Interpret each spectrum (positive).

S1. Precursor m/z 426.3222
426.3227 [42] (C24H44NO5+ precursor), 373.2744 [54] (C24H37O3+ loss of 2 H2O + NH3), 355.2635 [100], 239.1811 [10], 213.1644 [9] (C16H21+), 199.1492 [11] (C15H19+), 159.1172 [13] (C12H15+), 147.1173 [10] (C11H15+), 145.1015 [12] (C11H13+), 133.1015 [9] (C10H13+), 119.0861 [12] (C9H11+), 107.0863 [9] (C8H11+), 105.0706 [13] (C8H9+), 95.0863 [11] (C7H11+), 93.0708 [8] (C7H9+), 81.0708 [11] (C6H9+), 67.0551 [8] (C5H7+), 55.0551 [7] (C4H7+)
Annotation?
cholic acid, C24H40O5, [M+NH4]+, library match (level 2). SMILES CC(CCC(=O)O)C1CCC2C3C(O)CC4CC(O)CCC4(C)C3CC(O)C12C. (Lipids and lipid-like molecules / Steroids and steroid derivatives). Elutes at 434 s.

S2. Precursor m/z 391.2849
391.2850 [17] (C24H39O4+ precursor), 373.2748 [32] (C24H37O3+ loss of H2O), 355.2635 [100], 213.1650 [9] (C16H21+), 159.1181 [8] (C12H15+), 147.1174 [8] (C11H15+), 145.1018 [17] (C11H13+), 133.1021 [13] (C10H13+), 119.0864 [18] (C9H11+), 109.1017 [10] (C8H13+), 107.0864 [14] (C8H11+), 105.0708 [21] (C8H9+), 95.0864 [13] (C7H11+), 93.0709 [13] (C7H9+), 81.0709 [12] (C6H9+), 69.0505 [8], 67.0553 [9] (C5H7+), 55.0553 [8] (C4H7+)
What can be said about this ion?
[M+H-H2O]+ of cholic acid (C24H40O5); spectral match. CC(CCC(=O)O)C1CCC2C3C(O)CC4CC(O)CCC4(C)C3CC(O)C12C A positional isomer or stereoisomer could give the same spectrum. Class: Lipids and lipid-like molecules > Steroids and steroid derivatives. Elutes at 435 s.

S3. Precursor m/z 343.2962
343.2969 [11] (C19H39N2O3+ precursor), 240.2328 [100] (C15H30NO+), 109.1019 [5] (C8H13+), 95.0863 [6] (C7H11+), 85.1022 [4] (C6H13+), 71.0864 [7] (C5H11+), 67.0551 [3] (C5H7+), 58.0662 [6] (C3H8N+), 57.0709 [17] (C4H9+)
Identity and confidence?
Level 2: Lauramidopropyl betaine | C19H38N2O3 | [M+H]+ | CCCCCCCCCCCC(=O)NCCC[N+](C)(C)CC(=O)[O-] The spectrum does not place double bonds or branches. Class: Organic acids and derivatives / Carboxylic acids and derivatives. Elutes at 436 s.

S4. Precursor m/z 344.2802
344.2805 [37] (C19H38NO4+ precursor), 327.6512 [5], 254.9294 [4], 120.9666 [6], 85.0292 [100] (C4H5O2+), 60.0818 [17] (C3H10N+), 51.0123 [5]
Identity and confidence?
The ion is C19H38NO4+. Class: Fatty Acyls. Confidence 1.00. Elutes at 443 s.

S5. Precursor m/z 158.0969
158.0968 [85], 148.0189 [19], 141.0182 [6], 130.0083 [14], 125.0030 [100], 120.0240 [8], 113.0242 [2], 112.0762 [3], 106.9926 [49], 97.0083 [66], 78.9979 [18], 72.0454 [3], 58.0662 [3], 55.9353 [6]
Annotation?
No confident match or formula. Elutes at 444 s.

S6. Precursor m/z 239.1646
239.1627 [6], 221.1541 [100] (C14H21O2+ loss of H2O), 193.1594 [50] (C13H21O+ loss of CH2O2), 175.1486 [25] (C13H19+ loss of CH2O2 + H2O), 151.0761 [15] (C9H11O2+ loss of C5H12O), 133.1019 [7] (C10H13+), 123.0811 [8] (C8H11O+), 119.0863 [18] (C9H11+), 109.1020 [6] (C8H13+), 105.0705 [18] (C8H9+), 95.0865 [16] (C7H11+), 93.0374 [13], 91.0552 [11] (C7H7+), 81.0706 [8] (C6H9+), 79.0552 [6] (C6H7+), 67.0553 [7] (C5H7+), 57.0708 [8] (C4H9+), 55.0553 [7]
Annotation?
Level 2: 3,4-Dimethyl-5-pentyl-2-furanpropanoic acid | C14H22O3 | [M+H]+ | CCCCCc1oc(CCC(=O)O)c(C)c1C No standard was run, so an isomer is possible. (Fatty Acyls). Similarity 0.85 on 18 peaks. Elutes at 445 s.

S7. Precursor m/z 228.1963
228.1963 [15] (C13H26NO2+ precursor), 193.1593 [17] (C13H21O+ loss of H2O + NH3), 186.9565 [18], 181.9510 [13], 175.1489 [50] (C13H19+ loss of 2 H2O + NH3), 163.9408 [15], 133.1017 [20] (C10H13+ loss of C3H13NO2), 128.9512 [15], 109.1018 [40] (C8H13+), 97.1019 [25] (C7H13+), 95.0863 [100] (C7H11+), 83.0863 [53] (C6H11+), 81.0708 [57] (C6H9+), 69.0708 [33] (C5H9+), 67.0552 [68] (C5H7+), 57.0708 [13] (C4H9+), 55.9354 [33], 55.0552 [55] (C4H7+)
Best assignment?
The ion is C13H26NO2+. Confidence 1.00. Elutes at 446 s.

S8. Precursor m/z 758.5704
758.5715 [22] (C42H81NO8P+ precursor), 278.0849 [3], 184.0739 [100] (C5H15NO4P+), 128.0886 [2], 125.0002 [29] (C2H6O4P+), 104.1076 [3], 98.9851 [3], 86.0973 [65] (C5H12N+), 71.0739 [8], 69.0481 [2], 60.0818 [19] (C3H10N+)
What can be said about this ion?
[M+H]+ of PC 34:2, C42H80NO8P (rule-based lipid annotation). Only the total of carbons and double bonds is known. Elutes at 448 s.

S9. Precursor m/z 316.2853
316.2853 [100] (C18H38NO3+ precursor), 270.2791 [17], 244.2638 [6], 102.0918 [8] (C5H12NO+), 88.0766 [21] (C4H10NO+), 79.0882 [4], 73.0294 [45] (C3H5O2+), 71.0867 [4] (C5H11+), 70.0660 [17] (C4H8N+), 57.0709 [20] (C4H9+)
Best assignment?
The ion is C18H38NO3+. Confidence 0.99. Elutes at 460 s.

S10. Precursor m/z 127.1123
109.1016 [32] (C8H13+ loss of H2O), 109.0294 [17], 100.0762 [18], 99.0451 [20], 82.0658 [43], 81.0708 [18] (C6H9+ loss of C2H6O), 81.0341 [26], 71.0501 [82] (C4H7O+ loss of C4H8), 69.0709 [17] (C5H9+ loss of C3H6O), 67.0553 [26] (C5H7+ loss of C3H8O), 57.0345 [76] (C3H5O+ loss of C5H10), 55.0552 [23] (C4H7+ loss of C4H8O), 55.0189 [100] (C3H3O+ loss of C5H12), 53.0396 [38] (C4H5+ loss of C4H10O)
What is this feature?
The ion is C8H15O+. Confidence 0.98. Elutes at 461 s.
Structure candidates for C8H14O [M+H]+, most likely first: Oct-1-en-3-one, C=CC(=O)CCCCC 0.19; octenal, CCCCCC=CC=O 0.13; sulcatone, CC(=O)CCC=C(C)C 0.10; 5-methylhept-1-en-3-one, C=CC(=O)CC(C)CC 0.09; none of these 0.49

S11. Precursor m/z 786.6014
786.6016 [15] (C44H85NO8P+ precursor), 636.7731 [3], 439.8419 [3], 359.1400 [4], 290.7737 [3], 211.7888 [3], 184.0739 [100] (C5H15NO4P+), 125.0003 [34] (C2H6O4P+), 104.1075 [6] (C5H14NO+), 100.0559 [3], 98.9850 [4], 95.8827 [3], 86.0973 [67] (C5H12N+), 71.0737 [7], 60.0818 [26] (C3H10N+), 57.9607 [3], 54.0683 [2]
What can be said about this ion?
Fragments are those of a phosphatidylcholine. Mass fits PC 36:2, C44H84NO8P, as [M+H]+. Elutes at 463 s.

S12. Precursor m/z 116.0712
116.0713 [20] (C5H10NO2+ precursor), 93.0370 [4], 88.0768 [6] (C4H10NO+ loss of CO), 70.0661 [100] (C4H8N+ loss of CH2O2)
What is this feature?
The ion is C5H10NO2+. Class: Carboxylic acids and derivatives. Possibly formed in the source. Confidence 1.00. Elutes at 463 s.

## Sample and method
Species: Mus musculus domesticus
Instrument: Q Exactive
Run details: material: serum
Data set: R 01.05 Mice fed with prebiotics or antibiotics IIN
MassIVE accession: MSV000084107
